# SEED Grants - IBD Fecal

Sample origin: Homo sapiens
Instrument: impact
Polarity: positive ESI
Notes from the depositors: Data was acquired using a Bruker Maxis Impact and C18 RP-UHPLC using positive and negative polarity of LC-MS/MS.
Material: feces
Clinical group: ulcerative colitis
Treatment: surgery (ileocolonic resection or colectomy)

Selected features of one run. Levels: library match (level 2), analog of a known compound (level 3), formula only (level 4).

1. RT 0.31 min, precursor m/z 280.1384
72.081	4	C4H10N+
84.079	9	C5H10N+
85.027	3	C4H5O2+
86.095	5
87.031	5
97.027	6	C5H5O2+
102.090	5	C5H12NO+
108.078	2
112.038	8
114.090	12	C6H12NO+
118.084	4
124.072	3
126.090	4
127.038	7
130.084	12	C6H12NO2+
142.084	5
143.056	8
144.062	4
145.131	3
150.090	7	C9H12NO+
152.107	4	C9H14NO+
154.084	10
156.102	6
161.068	15
172.096	3
180.099	4
196.095	9	C10H14NO3+ loss of CH8O4
198.111	35	C10H16NO3+ loss of CH6O4
199.115	3
216.122	100	C10H18NO4+ loss of CH2O2 + H2O
217.128	6
234.133	4
244.117	37	C11H18NO5+ loss of 2 H2O
245.119	3
262.127	34	C11H20NO6+ loss of H2O
263.131	5
Annotation?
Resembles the [M+H]+ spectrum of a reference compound (CC(C)(C)C(N)C(=O)OCC(=O)C(O)C(O)C(O)CO, m/z 294.1547); the precursor differs by -CH2. So [M+H]+ of C11H21NO7. The scaffold is a hypothesis.

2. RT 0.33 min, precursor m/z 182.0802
91.053	100	C7H7+ benzyl/tropylium
92.057	5
95.048	38	C6H7O+ (*c1ccc(O)cc1)
96.045	2
103.053	3	C8H7+ loss of CH5NO3
105.043	5
107.048	23	C7H7O+ hydroxybenzyl
109.063	4	C7H9O+ (*Cc1ccc(O)cc1)
117.057	4
118.063	8	C8H8N+ loss of CH2O2 + H2O
119.048	74	C8H7O+ loss of CH5NO2
120.052	7
121.063	2	C8H9O+ loss of CH3NO2
123.043	59	C7H7O2+ loss of C2H5NO
124.045	6
136.074	83	C8H10NO+ tyrosine immonium
137.054	2
137.077	6
147.042	9
Identity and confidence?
Neutral formula C9H11NO3 ([M+H]+); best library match Tyrosine, SMILES NC(Cc1ccc(O)cc1)C(=O)O. Belongs to Organic acids and derivatives / Carboxylic acids and derivatives.

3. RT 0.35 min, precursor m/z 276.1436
84.080	6	C5H10N+
85.028	5	C4H5O2+
86.095	10	C5H12N+
87.030	13
88.038	7	C3H6NO2+
97.028	10	C5H5O2+
98.095	8	C6H12N+
109.028	3
112.038	13	C5H6NO2+
116.104	4
127.037	10	C6H7O3+
128.105	24	C7H14NO+
130.048	3
132.102	5	C6H14NO2+
138.053	12
140.106	6	C8H14NO+
143.055	13
144.064	5	C6H10NO3+
144.100	7	C7H14NO2+
149.069	4
156.066	8
161.067	31
164.108	6
168.101	5	C9H14NO2+
170.115	8
175.120	5
210.110	4
212.127	35	C11H18NO3+ loss of CH2O2 + H2O
213.130	4
215.095	12
216.123	4
230.138	100	C11H20NO4+ loss of CH2O2
231.139	6
258.132	23	C12H20NO5+ loss of H2O
274.106	4
276.143	10	C12H22NO6+ precursor
What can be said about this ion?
The ion is C12H22NO6+. Class: Carboxylic acids and derivatives. Confidence 1.00.

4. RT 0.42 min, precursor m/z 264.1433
84.081	2
86.094	4
87.031	18
88.037	3
98.096	6	C6H12N+
99.044	3
110.069	3
114.054	4
116.073	2
120.080	6	C8H10N+
122.094	2
126.056	4
128.107	9	C7H14NO+
129.108	2
131.057	25
132.062	2
136.074	2
140.105	2
144.064	5	C6H10NO3+
152.053	3
152.072	2
154.048	3
158.078	3
161.070	2
164.105	3
175.122	3
182.115	31	C10H16NO2+ loss of CH6O4
190.070	3
200.127	100	C10H18NO3+ loss of CH2O2 + H2O
201.130	7
218.134	5
228.121	19	C11H18NO4+ loss of 2 H2O
246.135	10
Best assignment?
C11H22NO6+; most likely C11H21NO6 as [M+H]+. No structure assigned. Class: Carboxylic acids and derivatives. Confidence 0.98.
Candidates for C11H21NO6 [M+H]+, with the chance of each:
  CC(C)CC(NCC(=O)C(O)C(O)CO)C(=O)O (19%)
  CC(C)CC(NCC1(O)OCC(O)C1O)C(=O)O (in silico) (16%)
  something else (65%)

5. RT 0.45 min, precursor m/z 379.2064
110.065	6
114.090	6	C6H12NO+
120.077	5
126.094	5
138.054	6	C7H8NO2+
150.057	6
150.090	52	C9H12NO+
151.091	7
154.086	14	C8H12NO2+
180.107	7
182.116	16	C10H16NO2+
183.124	9
186.114	6
196.098	8
197.126	5	C10H17N2O2+
198.113	45	C13H14N2+•
201.135	9
216.083	5
216.123	100	C10H18NO4+
217.124	7
217.153	9	C10H21N2O3+
234.131	8	C10H20NO5+
244.125	10
247.106	7	C13H15N2O3+
249.158	9	C14H21N2O2+
277.155	5
281.147	18	C14H21N2O4+ loss of C2H10O4
293.149	7	C15H21N2O4+ loss of CH10O4
295.165	89
296.168	13
307.161	9	C16H23N2O4+ loss of H8O4
325.174	14	C16H25N2O5+ loss of 3 H2O
341.178	6
343.185	32	C16H27N2O6+ loss of 2 H2O
361.194	15	C16H29N2O7+ loss of H2O
Best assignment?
C16H31N2O8+; most likely C16H30N2O8 as [M+H]+. No structure assigned. Class: Carboxylic acids and derivatives. Confidence 0.95.
Candidates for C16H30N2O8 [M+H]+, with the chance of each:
  CC(C)C(NC(=O)C(NCC(=O)C(O)C(O)C(O)CO)C(C)C)C(=O)O (in silico) (10%)
  CC(C)C(NC(=O)C(NCC1(O)OCC(O)C(O)C1O)C(C)C)C(=O)O (in silico) (4%)
  something else (86%)

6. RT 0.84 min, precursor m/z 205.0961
91.053	8	C7H7+
115.052	21
116.060	3
117.057	15	C8H7N+•
118.064	100	C8H8N+ (*c1c[nH]c2ccccc12)
119.069	6
130.063	22	C9H8N+ indolylmethyl (quinolinium)
132.080	27	C9H10N+ (*Cc1c[nH]c2ccccc12)
142.063	25	C10H8N+ loss of CH5NO2
143.071	44	C10H9N+•
144.079	49	C10H10N+ loss of CH3NO2
145.084	3
146.059	97	C9H8NO+ loss of C2H5NO
147.062	6
158.085	2
159.089	16
160.073	2
170.061	16
188.069	12	C11H10NO2+ loss of NH3
What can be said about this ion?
[M+H]+, C11H12N2O2, NC(Cc1c[nH]c2ccccc12)C(=O)O, Tryptophan [level 2]. Compound class: Organoheterocyclic compounds / Indoles and derivatives.

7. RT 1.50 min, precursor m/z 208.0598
92.050	3
96.043	4
116.048	13	C8H6N+ loss of C2H4O4
134.059	15	C8H8NO+ loss of C2H2O3
144.044	32	C9H6NO+ loss of CH2O2 + H2O
148.038	11	C8H6NO2+ loss of C2H4O2
162.054	100	C9H8NO2+ loss of CH2O2
163.058	5
Annotation?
C10H10NO4+; most likely C10H9NO4 as [M+H]+. No structure assigned. Class: Indoles and derivatives. Confidence 1.00.
Candidates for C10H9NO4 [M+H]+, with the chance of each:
  2-(7-hydroxy-2-oxo-1,3-dihydroindol-3-yl)acetic acid, O=C(O)CC1C(=O)Nc2c(O)cccc21 (14%)
  2-(6-hydroxy-2-oxo-1,3-dihydroindol-3-yl)acetic acid, O=C(O)CC1C(=O)Nc2cc(O)ccc21 (5%)
  2-(5-hydroxy-2-oxo-1,3-dihydroindol-3-yl)acetic acid, O=C(O)CC1C(=O)Nc2ccc(O)cc21 (in silico) (3%)
  something else (78%)

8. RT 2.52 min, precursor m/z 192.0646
91.053	2	C7H7+ benzyl/tropylium
104.046	2
107.046	2
118.064	3	C8H8N+ loss of C2H2O3
128.048	61	C9H6N+ loss of CH2O2 + H2O
129.053	4
132.043	20	C8H6NO+ (*C1C(=O)Nc2ccccc21)
146.059	100	C9H8NO+ loss of CH2O2
147.061	9
What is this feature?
Putatively (2-oxo-2,3-dihydro-1H-indol-3-yl)acetic acid (C10H9NO3, [M+H]+): O=C(O)CC1C(=O)Nc2ccccc21. Class: Organoheterocyclic compounds / Indoles and derivatives.

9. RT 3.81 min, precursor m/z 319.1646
106.063	9	C7H8N+
120.077	4
124.073	5
132.079	5	C9H10N+
134.059	25	C8H8NO+
135.065	7
136.072	4
148.074	100	C9H10NO+
149.078	10
166.085	64	C9H12NO2+
167.090	7
176.069	17	C10H10NO2+
194.081	57
259.142	11	C15H19N2O2+ loss of C2H4O2
273.157	4
301.154	3
What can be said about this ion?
C17H23N2O4+; most likely C17H22N2O4 as [M+H]+. No structure assigned. Confidence 0.88.

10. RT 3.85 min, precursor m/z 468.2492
110.069	8
121.099	3
136.075	3
156.074	6
180.101	6	C10H14NO2+
225.141	3
271.143	8	C16H19N2O2+
278.113	4
285.158	15	C17H21N2O2+
343.166	18	C24H23O2+
344.173	100	C24H24O2+•
345.175	21
420.289	3
447.096	6
448.103	3
466.288	6
468.251	12	C26H34N3O5+ precursor
Identity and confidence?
The ion is C26H34N3O5+. May be an in-source fragment. Confidence 0.97.

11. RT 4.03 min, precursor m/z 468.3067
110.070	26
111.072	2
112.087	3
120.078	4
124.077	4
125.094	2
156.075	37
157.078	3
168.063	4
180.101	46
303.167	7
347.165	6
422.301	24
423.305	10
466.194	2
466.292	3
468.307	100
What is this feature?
Unassigned.

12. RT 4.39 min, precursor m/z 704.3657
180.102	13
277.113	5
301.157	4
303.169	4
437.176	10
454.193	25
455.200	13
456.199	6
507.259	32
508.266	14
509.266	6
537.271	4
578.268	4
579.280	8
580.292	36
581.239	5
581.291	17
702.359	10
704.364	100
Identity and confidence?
Unknown.

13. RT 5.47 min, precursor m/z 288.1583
86.096	17	C5H12N+
103.053	20	C8H7+
112.074	11	C6H10NO+
115.052	12
117.072	5
131.048	100	C9H7O+
132.052	14
135.043	47	C8H7O2+
136.045	6
143.048	11	C10H7O+
159.043	4	C10H7O2+
161.059	34	C10H9O2+
171.041	9
173.060	4
201.053	65	C12H9O3+ loss of C5H13N
202.057	11
242.248	5
286.142	9
288.158	41	C17H22NO3+ precursor
What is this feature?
C17H22NO3+; most likely C17H21NO3 as [M+H]+. No structure assigned. Class: Benzodioxoles. Confidence 0.99.
Candidates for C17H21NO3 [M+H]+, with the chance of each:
  5-(1,3-benzodioxol-5-yl)-1-piperidin-1-ylpent-4-en-1-one, O=C(CCC=Cc1ccc2c(c1)OCO2)N1CCCCC1 (in silico) (15%)
  something else (85%)

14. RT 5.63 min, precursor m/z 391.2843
105.069	6	C8H9+
107.084	9	C8H11+
109.100	7	C8H13+
119.084	9	C9H11+
121.100	8	C9H13+
131.084	6	C10H11+
133.100	11	C10H13+
135.116	6	C10H15+
145.100	58	C11H13+
146.103	7
147.116	18	C11H15+
149.131	20	C11H17+
157.100	6	C12H13+
159.116	14	C12H15+
161.131	11	C12H17+
171.116	6	C13H15+
173.131	7	C13H17+
185.131	8	C14H17+
187.147	7	C14H19+
199.147	25	C15H19+
201.163	19	C15H21+
213.163	18	C16H21+
215.179	22	C16H23+
227.142	7
227.179	12	C17H23+
245.152	9	C16H21O2+
259.168	5	C17H23O2+
309.257	100
310.260	21
319.241	10
327.268	6
337.252	23
338.256	5
355.263	53
356.266	12
373.273	6
Which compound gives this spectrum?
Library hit: 12-Ketolithocholic acid; C24H38O4; [M+H]+; CC(CCC(=O)O)C1CCC2C3CCC4CC(O)CCC4(C)C3CC(=O)C12C. (Steroids and steroid derivatives)

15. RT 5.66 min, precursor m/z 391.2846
95.084	6	C7H11+
105.069	7	C8H9+
107.084	10	C8H11+
109.100	7	C8H13+
119.084	9	C9H11+
121.100	8	C9H13+
131.084	6	C10H11+
133.100	11	C10H13+
135.115	6	C10H15+
145.100	59	C11H13+
146.104	7
147.116	17	C11H15+
149.132	21	C11H17+
157.100	7	C12H13+
159.116	13	C12H15+
161.131	11	C12H17+
163.147	5	C12H19+
171.116	6	C13H15+
173.132	7	C13H17+
185.131	8	C14H17+
187.147	8	C14H19+
199.147	24	C15H19+
201.163	17	C15H21+
213.163	19	C16H21+
215.179	20	C16H23+
227.142	7
227.178	13	C17H23+
245.153	8	C16H21O2+
309.257	100
310.261	21
319.242	9
327.267	6	C23H35O+ loss of CH2O2 + H2O
337.253	22
355.263	53
356.266	12
373.274	6
What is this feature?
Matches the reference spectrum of 12-Ketolithocholic acid. Formula C24H38O4, ion [M+H]+, structure CC(CCC(=O)O)C1CCC2C3CCC4CC(O)CCC4(C)C3CC(=O)C12C. (Lipids and lipid-like molecules / Steroids and steroid derivatives)

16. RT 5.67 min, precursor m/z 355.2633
81.069	10	C6H9+
93.068	7
95.085	8	C7H11+
105.069	8	C8H9+
107.084	17	C8H11+
109.100	11	C8H13+
119.085	20	C9H11+
121.099	10	C9H13+
131.085	8	C10H11+
133.100	16	C10H13+
135.114	15
145.100	100	C11H13+
146.105	8
147.115	23	C11H15+
149.131	48	C11H17+
157.100	9	C12H13+
159.115	17	C12H15+
161.130	12
163.147	7	C12H19+
171.117	9
173.131	15	C13H17+
175.145	11
185.129	11
187.147	7	C14H19+
199.148	25	C15H19+
200.149	7
201.163	17	C15H21+
213.164	16
215.180	13
227.178	9	C17H23+
245.151	6	C16H21O2+
247.168	13	C16H23O2+
309.257	94
310.261	17
337.248	11	C24H33O+ loss of H2O
355.264	48	C24H35O2+ precursor
Best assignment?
The ion is C24H35O2+. Class: Steroids and steroid derivatives. May be an in-source fragment. Confidence 1.00.

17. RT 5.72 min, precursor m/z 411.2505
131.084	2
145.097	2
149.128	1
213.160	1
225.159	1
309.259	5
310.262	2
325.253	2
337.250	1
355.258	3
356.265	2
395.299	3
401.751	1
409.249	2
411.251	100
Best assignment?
No confident match or formula.

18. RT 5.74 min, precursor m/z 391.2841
105.069	15	C8H9+
107.084	13	C8H11+
109.100	12	C8H13+
119.084	18	C9H11+
121.100	13	C9H13+
133.099	15
145.100	81	C11H13+
146.103	10
147.116	51	C11H15+
149.131	32	C11H17+
157.099	16	C12H13+
159.116	23	C12H15+
161.131	17	C12H17+
171.116	11	C13H15+
173.132	9	C13H17+
185.131	14	C14H17+
187.147	12	C14H19+
197.131	9
199.147	34	C15H19+
201.162	26	C15H21+
211.147	13
213.164	30
215.179	22	C16H23+
227.178	12	C17H23+
229.159	9
245.152	13	C16H21O2+
307.242	16
309.257	100
310.261	23
319.241	12	C24H31+ loss of H8O4
325.253	33
326.254	9
337.253	25
353.247	13
355.263	56
356.264	12
What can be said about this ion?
Neutral formula C24H38O4 ([M+H]+); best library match 12-Ketolithocholic acid, SMILES C1CC2CC(O)CCC2(C)C2CC(=O)C3(C)C(C(C)CCC(=O)O)CCC3C12. Compound class: Steroids and steroid derivatives.
